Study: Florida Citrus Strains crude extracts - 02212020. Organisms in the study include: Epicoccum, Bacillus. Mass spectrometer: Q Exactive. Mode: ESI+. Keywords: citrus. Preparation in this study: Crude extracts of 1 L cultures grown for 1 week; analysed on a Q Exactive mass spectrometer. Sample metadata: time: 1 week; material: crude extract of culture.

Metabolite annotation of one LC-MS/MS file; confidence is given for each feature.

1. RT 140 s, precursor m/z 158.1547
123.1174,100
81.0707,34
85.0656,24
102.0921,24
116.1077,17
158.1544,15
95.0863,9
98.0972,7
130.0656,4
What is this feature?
Ion C9H20NO+, likely [M+H]+ of C9H19NO; structure open. Estimated probability 0.73.
Structure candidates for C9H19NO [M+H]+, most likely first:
  2,2,6,6-Tetramethyl-4-piperidinol, CC1(C)CC(O)CC(C)(C)N1 46%
  3-amino-3,5,5-trimethylcyclohexan-1-ol, CC1(C)CC(O)CC(C)(N)C1 10%
  something else 44%
Annotated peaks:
  m/z 81.0707 C6H9+ loss of C3H11NO
  m/z 85.0656 C5H9O+ loss of C4H11N
  m/z 95.0863 C7H11+ loss of C2H9NO
  m/z 98.0972 C6H12N+ loss of C3H8O
  m/z 102.0921 C5H12NO+ loss of C4H8
  m/z 116.1077 C6H14NO+ loss of C3H6
  m/z 123.1174 C9H15+ loss of H2O + NH3
  m/z 158.1544 precursor

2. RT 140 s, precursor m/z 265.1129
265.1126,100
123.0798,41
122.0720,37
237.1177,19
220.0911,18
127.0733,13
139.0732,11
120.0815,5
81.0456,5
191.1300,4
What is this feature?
Composition C12H17N4OS+; not identified further. Estimated probability 0.93.
Annotated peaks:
  m/z 81.0456 C4H5N2+ loss of C8H12N2OS
  m/z 120.0815 C8H10N+ loss of C4H7N3OS
  m/z 122.0720 C6H8N3+ loss of C6H9NOS
  m/z 123.0798 C6H9N3+•
  m/z 191.1300 C10H15N4+ loss of C2H2OS
  m/z 220.0911 C11H14N3S+ loss of CH3NO
  m/z 237.1177 C11H17N4S+ loss of CO
  m/z 265.1126 precursor

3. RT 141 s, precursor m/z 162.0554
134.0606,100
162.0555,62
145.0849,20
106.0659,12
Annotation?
Ion C9H8NO2+, likely [M+H]+ of C9H7NO2; structure open. Estimated probability 0.95.
Structure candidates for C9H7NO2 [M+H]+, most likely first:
  6-Amino-2H-chromen-2-one, Nc1ccc2oc(=O)ccc2c1 14%
  3-Aminocoumarin, Nc1cc2ccccc2oc1=O 4%
  something else 82%
Annotated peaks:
  m/z 106.0659 C7H8N+ loss of C2O2
  m/z 134.0606 C8H8NO+ loss of CO
  m/z 162.0555 precursor

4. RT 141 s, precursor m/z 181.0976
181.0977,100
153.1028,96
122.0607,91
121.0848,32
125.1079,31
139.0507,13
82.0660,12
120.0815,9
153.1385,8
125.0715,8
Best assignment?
Composition C9H13N2O2+; not identified further. Possibly formed in the source. Estimated probability 0.97.
Annotated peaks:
  m/z 82.0660 C5H8N+ loss of C4H5NO2
  m/z 120.0815 C8H10N+ loss of CH3NO2
  m/z 122.0607 C7H8NO+ loss of C2H5NO
  m/z 125.0715 C6H9N2O+ loss of C3H4O
  m/z 125.1079 C7H13N2+ loss of C2O2
  m/z 139.0507 C6H7N2O2+ loss of C3H6
  m/z 153.1028 C8H13N2O+ loss of CO
  m/z 181.0977 precursor

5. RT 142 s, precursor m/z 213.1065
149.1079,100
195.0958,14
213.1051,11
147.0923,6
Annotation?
Ion C10H17N2OS+, likely [M+H]+ of C10H16N2OS; structure open. Estimated probability 0.97.
Annotated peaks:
  m/z 147.0923 C9H11N2+ loss of CH6OS
  m/z 149.1079 C9H13N2+ loss of CH4OS
  m/z 195.0958 C10H15N2S+ loss of H2O
  m/z 213.1051 precursor

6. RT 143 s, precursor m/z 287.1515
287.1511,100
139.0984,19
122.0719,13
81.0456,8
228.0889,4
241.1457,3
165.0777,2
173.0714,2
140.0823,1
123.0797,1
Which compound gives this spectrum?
Ion C15H19N4O2+, likely [M+H]+ of C15H18N4O2; structure open. Estimated probability 0.94.
Structure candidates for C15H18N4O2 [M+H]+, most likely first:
  Cc1ncc(CNC(=O)C(O)Cc2ccccc2)c(N)n1 (in silico) 23%
  something else 77%
Annotated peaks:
  m/z 81.0456 C4H5N2+
  m/z 122.0719 C6H8N3+ loss of C9H11NO2
  m/z 139.0984 C6H11N4+ loss of C9H8O2
  m/z 140.0823 C6H10N3O+ loss of C9H9NO
  m/z 165.0777 C7H9N4O+ loss of C8H10O
  m/z 173.0714 C10H9N2O+ loss of C5H10N2O
  m/z 241.1457 C14H17N4+ loss of CH2O2
  m/z 287.1511 precursor

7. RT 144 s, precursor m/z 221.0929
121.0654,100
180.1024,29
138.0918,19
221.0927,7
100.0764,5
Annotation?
Composition C11H13N2O3+; not identified further. Estimated probability 0.97.
Annotated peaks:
  m/z 100.0764 C5H10NO+ loss of C6H3NO2
  m/z 121.0654 C8H9O+ loss of C3H4N2O2
  m/z 138.0918 C8H12NO+ loss of C3HNO2
  m/z 221.0927 precursor

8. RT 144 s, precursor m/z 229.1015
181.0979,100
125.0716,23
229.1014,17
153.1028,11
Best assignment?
Composition C10H17N2O2S+; not identified further. Estimated probability 1.00.
Annotated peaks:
  m/z 125.0716 C6H9N2O+ loss of C4H8OS
  m/z 153.1028 C8H13N2O+ loss of C2H4OS
  m/z 181.0979 C9H13N2O2+ loss of CH4S
  m/z 229.1014 precursor
